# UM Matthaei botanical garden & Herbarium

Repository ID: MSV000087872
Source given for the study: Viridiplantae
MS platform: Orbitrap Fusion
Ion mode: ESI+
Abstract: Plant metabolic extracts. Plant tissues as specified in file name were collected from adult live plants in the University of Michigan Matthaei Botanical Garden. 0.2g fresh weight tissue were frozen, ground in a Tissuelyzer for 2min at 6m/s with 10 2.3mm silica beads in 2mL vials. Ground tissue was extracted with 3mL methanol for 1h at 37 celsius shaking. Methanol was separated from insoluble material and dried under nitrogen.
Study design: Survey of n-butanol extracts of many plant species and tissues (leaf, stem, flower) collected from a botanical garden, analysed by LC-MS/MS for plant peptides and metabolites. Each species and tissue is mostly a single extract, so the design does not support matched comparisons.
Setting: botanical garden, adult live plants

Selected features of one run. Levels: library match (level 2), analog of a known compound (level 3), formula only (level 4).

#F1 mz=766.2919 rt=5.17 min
165.055|100.0 C9H9O3+, 180.078|26.8 C10H12O3+•, 181.087|16.3 C10H13O3+, 195.065|52.1 C10H11O4+, 343.118|45.8 C19H19O6+, 344.125|25.3 C19H20O6+•, 355.118|38.0 C20H19O6+, 356.125|55.9 C20H20O6+•, 373.129|74.5 C20H21O7+, 374.135|19.9
-> Ion C36H48NO17+, likely [M+NH4]+ of C36H44O17; structure open.

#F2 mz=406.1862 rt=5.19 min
120.058|15.9 C8H8O+•, 121.065|95.0 C8H9O+, 138.091|14.8 C8H12NO+, 164.071|13.8 C9H10NO2+, 181.086|100.0 C10H13O3+, 193.086|11.9 C11H13O3+, 197.081|27.0 C10H13O4+, 198.089|19.2 C10H14O4+•, 208.097|65.1 C11H14NO3+, 406.186|77.2 C21H28NO7+ (precursor)
-> Ion C21H28NO7+, likely [M+H]+ of C21H27NO7; structure open.

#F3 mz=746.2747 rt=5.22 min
121.065|49.9 C8H9O+, 201.055|68.8, 272.129|30.0, 297.113|18.8 C18H17O4+, 323.093|36.1 C19H15O5+, 325.107|50.8, 364.117|20.7 C25H18NS+, 460.177|59.9 C27H26NO6+, 462.192|91.7, 488.171|100.0
-> Ion C39H44N3O10S+, likely [M+H]+ of C39H43N3O10S; structure open.
Structure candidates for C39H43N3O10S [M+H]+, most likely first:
- COc1cc(C(SCC(N)C(=O)O)C2C(=O)N(CCc3ccc(O)cc3)C(c3ccc(O)c(OC)c3)C2C(=O)NCCc2ccc(O)cc2)ccc1O (in silico) (0.07)
- COc1cc(C=C(C(=O)NCCc2ccc(O)cc2)C(C(=O)NCCc2ccc(O)cc2)C(SCC(N)C(=O)O)c2ccc(O)c(OC)c2)ccc1O (in silico) (0.05)
- not listed (0.88)

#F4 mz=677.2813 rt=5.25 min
166.086|24.9 C9H12NO2+, 204.066|54.1 C11H10NO3+, 285.123|31.0 C16H17N2O3+, 303.134|37.9 C16H19N2O4+, 325.119|56.9 C18H17N2O4+, 462.166|27.8 C25H24N3O6+, 474.166|96.4 C26H24N3O6+, 506.193|15.5 C27H28N3O7+, 585.235|18.2 C32H33N4O7+, 627.245|100.0 C34H35N4O8+
-> Ion C35H41N4O10+, likely [M+H]+ of C35H40N4O10; structure open.

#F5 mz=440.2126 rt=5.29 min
85.029|74.5 C4H5O2+, 97.029|26.1 C5H5O2+, 101.096|30.4 C6H13O+, 105.019|61.8 C3H5O4+, 109.029|25.6 C6H5O2+, 127.039|100.0 C6H7O3+, 145.050|62.4 C6H9O4+, 159.029|32.1 C6H7O5+, 175.133|52.2 C9H19O3+, 231.050|46.0 C9H11O7+
-> Ion C18H34NO11+, likely [M+NH4]+ of C18H30O11; structure open.

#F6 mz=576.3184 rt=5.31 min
120.081|49.4 C8H10N+, 197.165|24.0 C11H21N2O+, 205.097|21.9 C11H13N2O2+, 225.160|31.2 C12H21N2O2+, 242.118|22.2 C15H16NO2+, 259.144|56.6 C15H19N2O2+, 271.144|20.1 C16H19N2O2+, 352.166|20.1 C20H22N3O3+, 372.228|15.1 C21H30N3O3+, 406.213|100.0 C24H28N3O3+
-> Ion C32H42N5O5+, likely [M+H]+ of C32H41N5O5; structure open.

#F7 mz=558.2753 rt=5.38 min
85.029|56.9 C4H5O2+, 87.008|15.2 C3H3O3+, 97.029|14.1 C5H5O2+, 105.019|90.1 C3H5O4+, 109.029|21.2 C6H5O2+, 127.039|100.0 C6H7O3+, 145.050|35.4 C6H9O4+, 159.029|9.1 C6H7O5+, 231.050|42.4 C9H11O7+, 249.060|11.8 C9H13O8+
-> Ion C23H44NO14+, likely [M+NH4]+ of C23H40O14; structure open.

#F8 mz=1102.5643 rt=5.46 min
85.029|100.0 C4H5O2+, 111.044|31.7 C6H7O2+, 129.055|82.6 C6H9O3+, 145.050|20.8 C6H9O4+, 147.065|44.0 C6H11O4+, 239.091|23.0 C12H15O5+, 271.242|37.1 C20H31+, 275.113|21.8 C12H19O7+, 293.123|53.8 C12H21O8+, 309.118|24.9 C12H21O9+
-> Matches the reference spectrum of Capsianoside ii. Formula C50H84O25, ion [M+NH4]+, structure O1C(CO)C(O)C(O)C(O)C1OC1C(OC(C)(C=C)CCC=C(C)CCC=C(C)CCC=C(C)COC2OC(C)C(O)C(OC3OC(COC4OC(C)C(O)C(O)C4O)C(O)C(O)C3O)C2O)OC(CO)C(O)C1O. Regioisomers cannot be ruled out by MS2.

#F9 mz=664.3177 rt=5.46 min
105.019|13.8 C3H5O4+, 105.070|29.9 C8H9+, 109.102|13.0 C8H13+, 117.070|13.7 C9H9+, 119.086|29.0 C9H11+, 127.039|12.4 C6H7O3+, 145.101|13.2 C11H13+, 159.117|100.0 C12H15+, 173.133|48.1 C13H17+, 201.164|65.9 C15H21+
-> Ion C30H50NO15+, likely [M+NH4]+ of C30H46O15; structure open.

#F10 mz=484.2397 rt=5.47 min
85.029|77.5 C4H5O2+, 97.029|26.5 C5H5O2+, 105.019|62.0 C3H5O4+, 109.029|38.1 C6H5O2+, 127.039|100.0 C6H7O3+, 145.050|49.1 C6H9O4+, 173.154|36.2 C10H21O2+, 231.050|38.2 C9H11O7+, 235.170|29.4 C15H23O2+, 236.173|53.1
-> Ion C20H38NO12+, likely [M+NH4]+ of C20H34O12; structure open.

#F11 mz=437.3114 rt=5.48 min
69.071|14.0 C5H9+, 81.071|23.1 C6H9+, 83.086|23.8 C6H11+, 95.086|30.0 C7H11+, 97.102|21.3 C7H13+, 109.101|30.1 C8H13+, 123.117|21.3 C9H15+, 125.133|16.3 C9H17+, 137.133|16.6 C10H17+, 239.237|100.0 C16H31O+
-> Ion C22H45O8+, likely [M+H]+ of C22H44O8; structure open. Class: Fatty Acyls.

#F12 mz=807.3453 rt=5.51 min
204.066|33.0 C11H10NO3+, 325.119|20.7 C18H17N2O4+, 337.117|42.9, 357.146|22.0 C19H21N2O5+, 448.187|34.0 C25H26N3O5+, 449.193|24.1 C22H29N2O8+, 460.186|27.5 C26H26N3O5+, 490.198|56.7 C27H28N3O6+, 522.224|27.6 C28H32N3O7+, 613.266|100.0
-> Ion C41H51N4O13+, likely [M+H]+ of C41H50N4O13; structure open.
Structure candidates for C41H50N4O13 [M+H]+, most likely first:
- C=CC1=C(C)C(Cc2[nH]c(C3c4[nH]c(Cc5[nH]c(C=O)c(C)c5CCOC5OC(CO)C(O)C(O)C5O)c(C)c4C(=O)C3C(=O)OC)c(CCC(=O)O)c2C)NC1=O (0.48)
- not listed (0.52)

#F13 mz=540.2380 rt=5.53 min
76.022|17.5 C2H6NS+, 127.076|8.4 C7H11O2+, 130.050|4.0, 162.022|30.0 C5H8NO3S+, 179.049|100.0, 215.143|3.3, 233.059|24.9, 233.154|8.4 C15H21O2+, 291.064|4.3, 308.091|86.7 C10H18N3O6S+
-> Ion C25H38N3O8S+, likely [M+H]+ of C25H37N3O8S; structure open. Class: Carboxylic acids and derivatives.

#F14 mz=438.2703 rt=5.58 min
95.086|6.6 C7H11+, 135.117|7.4 C10H15+, 139.112|12.9 C9H15O+, 153.128|5.9 C10H17O+, 157.122|33.6 C9H17O2+, 195.175|15.9 C13H23O+, 203.128|14.3 C10H19O4+, 223.169|31.8 C14H23O2+, 241.180|100.0 C14H25O3+, 259.191|5.7 C14H27O4+
-> Ion C20H40NO9+, likely [M+NH4]+ of C20H36O9; structure open.

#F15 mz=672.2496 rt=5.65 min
121.065|14.3 C8H9O+, 135.080|13.8 C9H11O+, 189.127|22.1 C13H17O+, 207.138|14.5 C13H19O2+, 217.123|83.7 C14H17O2+, 235.133|100.0 C14H19O3+, 253.144|24.2 C14H21O4+, 361.166|20.8 C20H25O6+, 379.176|21.1 C20H27O7+, 483.186|12.4 C23H31O11+
-> Ion C30H42NO16+, likely [M+NH4]+ of C30H38O16; structure open.

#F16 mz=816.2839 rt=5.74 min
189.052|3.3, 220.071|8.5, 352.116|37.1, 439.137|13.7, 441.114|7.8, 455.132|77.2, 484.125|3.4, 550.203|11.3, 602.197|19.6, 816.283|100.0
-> Unassigned.

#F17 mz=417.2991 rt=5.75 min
71.050|32.8 C4H7O+, 85.029|52.5 C4H5O2+, 95.086|28.8 C7H11+, 109.102|40.8 C8H13+, 129.055|24.6 C6H9O3+, 149.133|24.6 C11H17+, 257.226|29.5 C19H29+, 269.226|41.7 C20H29+, 399.290|31.8 C26H39O3+, 417.300|100.0 C26H41O4+ (precursor)
-> Composition C26H41O4+; not identified further.

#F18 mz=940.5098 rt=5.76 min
71.050|42.4 C4H7O+, 85.029|100.0 C4H5O2+, 109.102|25.4 C8H13+, 111.044|23.2 C6H7O2+, 129.055|72.1 C6H9O3+, 147.065|33.7 C6H11O4+, 215.180|22.1 C16H23+, 239.091|24.2 C12H15O5+, 271.242|40.5 C20H31+, 293.123|23.2 C12H21O8+
-> Hexsose-deoxyHexose + Hexsose-deoxyHexose + C20H32, C=CC(C)(CCC=C(C)CCC=C(C)CCC=C(C)COC1OC(COC2OC(C)C(O)C(O)C2O)C(O)C(O)C1O)OC1OC(CO)C(OC2OC(C)C(O)C(O)C2O)C(O)C1O or a close isomer (C44H74O20, [M+NH4]+).

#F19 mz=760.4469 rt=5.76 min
71.050|48.5 C4H7O+, 81.071|15.8 C6H9+, 85.029|100.0 C4H5O2+, 95.086|15.0 C7H11+, 109.102|17.8 C8H13+, 111.044|20.6 C6H7O2+, 129.055|69.7 C6H9O3+, 147.065|29.5 C6H11O4+, 239.091|20.3 C12H15O5+, 271.242|14.9 C20H31+
-> Ion C38H66NO14+, likely [M+NH4]+ of C38H62O14; structure open.

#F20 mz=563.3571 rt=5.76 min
71.050|60.2 C4H7O+, 85.029|100.0 C4H5O2+, 95.086|14.8 C7H11+, 109.102|18.4 C8H13+, 119.086|11.2 C9H11+, 121.102|11.5 C9H13+, 129.055|46.8 C6H9O3+, 399.289|11.7 C26H39O3+, 417.300|18.9 C26H41O4+, 563.358|15.6 C32H51O8+ (precursor)
-> Composition C32H51O8+; not identified further.

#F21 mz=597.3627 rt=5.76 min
71.050|45.0 C4H7O+, 81.071|19.6 C6H9+, 85.029|100.0 C4H5O2+, 95.086|21.6 C7H11+, 109.102|28.4 C8H13+, 121.102|22.9 C9H13+, 129.055|45.4 C6H9O3+, 149.133|19.0 C11H17+, 161.133|21.4 C12H17+, 271.242|47.6 C20H31+
-> Composition C32H53O10+; not identified further. Class: Prenol lipids.

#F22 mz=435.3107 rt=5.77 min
71.050|61.5 C4H7O+, 81.071|50.4 C6H9+, 85.029|100.0 C4H5O2+, 95.086|52.9 C7H11+, 109.102|62.5 C8H13+, 121.101|48.0 C9H13+, 129.055|48.9 C6H9O3+, 149.133|46.9 C11H17+, 417.300|61.4 C26H41O4+, 435.310|54.7 C26H43O5+ (precursor)
-> Composition C26H43O5+; not identified further.

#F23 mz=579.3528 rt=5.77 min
71.050|39.0 C4H7O+, 81.071|24.0 C6H9+, 85.029|100.0 C4H5O2+, 95.086|26.0 C7H11+, 109.102|40.4 C8H13+, 129.055|35.3 C6H9O3+, 149.133|22.7 C11H17+, 269.227|25.3 C20H29+, 399.290|27.8 C26H39O3+, 417.301|30.0 C26H41O4+
-> Composition C32H51O9+; not identified further.

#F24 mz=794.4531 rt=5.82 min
71.050|44.0 C4H7O+, 85.029|100.0 C4H5O2+, 95.086|29.0 C7H11+, 109.102|41.6 C8H13+, 129.055|55.6 C6H9O3+, 149.133|35.0 C11H17+, 163.149|35.9 C12H19+, 197.082|26.8 C10H13O4+, 215.180|27.9 C16H23+, 271.242|46.0 C20H31+
-> Ion C38H68NO16+, likely [M+NH4]+ of C38H64O16; structure open.

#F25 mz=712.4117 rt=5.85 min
135.116|2.0, 181.123|2.0, 221.191|2.1, 289.253|5.4 C20H33O+, 299.238|2.2, 307.264|4.2 C20H35O2+, 317.248|33.1 C21H33O2+, 335.258|100.0 C21H35O3+, 353.270|22.7 C21H37O4+, 371.280|2.7
-> Ion C33H62NO15+, likely [M+NH4]+ of C33H58O15; structure open.
Structure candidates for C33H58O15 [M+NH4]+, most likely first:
- CC(CCCCCCCCCCCCCC1OC(=O)C(C)C1C(=O)OC1OC(CO)C(O)C(O)C1O)OC1OC(CO)C(O)C(O)C1O (0.14)
- not listed (0.86)

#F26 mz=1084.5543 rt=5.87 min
85.029|100.0 C4H5O2+, 103.039|33.8, 109.102|31.4 C8H13+, 111.045|40.3 C6H7O2+, 127.039|64.1 C6H7O3+, 129.055|67.2 C6H9O3+, 145.050|77.8 C6H9O4+, 163.060|72.4 C6H11O5+, 271.242|41.0 C20H31+, 307.103|37.8 C12H19O9+
-> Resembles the [M+NH4]+ spectrum of Capsianoside ii (C=CC(C)(CCC=C(C)CCC=C(C)CCC=C(C)COC1OC(C)C(O)C(OC2OC(COC3OC(C)C(O)C(O)C3O)C(O)C(O)C2O)C1O)OC1OC(CO)C(O)C(O)C1OC1OC(CO)C(O)C(O)C1O, m/z 1102.5640); the precursor differs by -H2O. (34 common, 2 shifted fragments) That gives C50H86NO24+. The link is tentative.

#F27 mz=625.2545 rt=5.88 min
121.065|56.0 C8H9O+, 201.055|51.7 C12H9O3+, 244.060|3.9, 297.112|6.6 C18H17O4+, 323.091|12.4 C19H15O5+, 325.107|5.1 C19H17O5+, 364.119|12.0 C21H18NO5+, 368.112|5.1, 460.176|10.1 C27H26NO6+, 488.171|100.0 C28H26NO7+
-> Ion C36H37N2O8+, likely [M+H]+ of C36H36N2O8; structure open.
Structure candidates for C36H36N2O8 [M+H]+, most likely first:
- Cannabisin D, COc1cc(C2c3cc(O)c(OC)cc3C=C(C(=O)NCCc3ccc(O)cc3)C2C(=O)NCCc2ccc(O)cc2)ccc1O (0.10)
- Grossamide or its isomer, COc1cc(C2Oc3c(OC)cc(C=CC(=O)NCCc4ccc(O)cc4)cc3C2C(=O)NCCc2ccc(O)cc2)ccc1O (0.09)
- Heliotropamide, COc1cc(C=C2C(=O)N(CCc3ccc(O)cc3)C(c3ccc(O)c(OC)c3)C2C(=O)NCCc2ccc(O)cc2)ccc1O (0.05)
- COc1cc(C=C(C(=O)NCCc2ccc(O)cc2)C(=Cc2ccc(O)c(OC)c2)C(=O)NCCc2ccc(O)cc2)ccc1O (0.05)
- COc1cc(C2c3cc(O)c(OC)cc3C(=CC(=O)NCCc3ccc(O)cc3)C2C(=O)NCCc2ccc(O)cc2)ccc1O (0.05)
- not listed (0.66)

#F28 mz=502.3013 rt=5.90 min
123.117|22.1 C9H15+, 134.045|35.0 C4H8NO4+, 193.122|26.6 C12H17O2+, 305.248|100.0 C20H33O2+, 315.232|38.9, 323.258|87.8 C20H35O3+, 333.243|69.2 C21H33O3+, 402.265|29.4 C24H36NO4+, 420.274|43.8 C24H38NO5+, 466.280|29.0 C25H40NO7+
-> Ion C25H44NO9+, likely [M+H]+ of C25H43NO9; structure open.

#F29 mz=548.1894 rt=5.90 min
160.074|7.6 C8H11NNaO+, 186.053|18.5 C9H9NNaO2+, 187.061|9.4 C8H11O5+, 189.052|3.5 C9H10NaO3+, 218.055|6.2 C10H11NaO4+•, 322.105|4.9 C17H17NNaO4+, 336.121|31.0 C18H19NNaO4+, 352.116|5.0 C18H19NNaO5+, 353.124|5.4 C17H21O8+, 548.189|100.0 C28H31NNaO9+ (precursor)
-> Ion C28H31NNaO9+, likely [M+Na]+ of C28H31NO9; structure open.

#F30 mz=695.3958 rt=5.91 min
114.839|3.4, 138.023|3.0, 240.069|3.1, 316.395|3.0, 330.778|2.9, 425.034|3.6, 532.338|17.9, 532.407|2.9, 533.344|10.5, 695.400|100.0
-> No confident match or formula.

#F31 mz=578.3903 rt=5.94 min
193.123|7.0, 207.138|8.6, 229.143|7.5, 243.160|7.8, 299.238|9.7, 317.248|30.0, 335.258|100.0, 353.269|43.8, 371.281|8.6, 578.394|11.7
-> Unassigned.

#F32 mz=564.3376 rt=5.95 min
165.128|30.4 C11H17O+, 193.123|59.1 C12H17O2+, 229.144|90.5 C12H21O4+, 303.233|15.7 C20H31O2+, 313.216|24.4, 321.242|18.0 C20H33O3+, 331.227|81.1, 349.238|73.5, 353.269|14.4 C21H37O4+, 367.248|100.0 C21H35O5+
-> Ion C27H50NO11+, likely [M+NH4]+ of C27H46O11; structure open.

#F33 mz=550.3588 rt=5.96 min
127.112|17.1 C8H15O+, 193.123|20.9 C12H17O2+, 207.138|25.6 C13H19O2+, 229.143|25.0 C12H21O4+, 243.159|33.9 C13H23O4+, 255.196|16.4 C15H27O3+, 317.248|33.9, 335.258|88.5, 353.269|100.0 C21H37O4+, 371.280|16.4 C21H39O5+
-> Ion C27H52NO10+, likely [M+NH4]+ of C27H48O10; structure open.

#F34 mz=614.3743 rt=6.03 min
85.029|42.6 C4H5O2+, 97.029|10.4 C5H5O2+, 127.039|21.2 C6H7O3+, 145.050|54.8 C6H9O4+, 163.060|17.1 C6H11O5+, 171.138|8.8 C10H19O2+, 185.154|10.5 C11H21O2+, 219.211|10.3 C16H27+, 237.222|22.7 C16H29O+, 255.232|100.0 C16H31O2+
-> Ion C28H56NO13+, likely [M+NH4]+ of C28H52O13; structure open.

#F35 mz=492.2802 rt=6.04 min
73.029|69.3 C3H5O2+, 85.029|97.1 C4H5O2+, 97.029|72.3 C5H5O2+, 115.039|54.4 C5H7O3+, 127.039|58.9 C6H7O3+, 133.050|81.5 C5H9O4+, 145.050|100.0 C6H9O4+, 325.107|95.2, 337.107|69.8, 462.192|43.1
-> Ion C23H42NO10+, likely [M+NH4]+ of C23H38O10; structure open.

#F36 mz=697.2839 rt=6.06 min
368.184|16.1 C20H27NNaO4+, 369.184|15.7, 498.198|16.1 C24H31N2NaO8+•, 502.195|12.9 C26H29N3NaO6+, 528.175|12.5 C27H27N3NaO7+, 542.190|100.0 C28H29N3NaO7+, 543.199|11.6, 574.217|36.5, 665.261|15.1 C35H38N4NaO8+, 697.286|12.6 C36H42N4NaO9+ (precursor)
-> Ion C36H42N4NaO9+, likely [M+Na]+ of C36H42N4O9; structure open.

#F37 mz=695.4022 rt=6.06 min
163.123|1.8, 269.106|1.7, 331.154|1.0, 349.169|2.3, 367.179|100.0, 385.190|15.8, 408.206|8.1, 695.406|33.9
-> Unknown.

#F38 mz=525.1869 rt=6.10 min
110.097|6.1 C7H12N+, 138.091|20.7 C8H12NO+, 148.075|4.8 C9H10NO+, 166.086|100.0 C9H12NO2+, 312.087|4.6 C17H14NO5+, 340.082|14.1 C18H14NO6+, 360.108|4.5 C18H18NO7+, 372.108|38.7 C19H18NO7+, 493.160|6.2 C26H25N2O8+, 507.175|4.5 C27H27N2O8+
-> Best ion formula, uncertain: C27H29N2O9+.
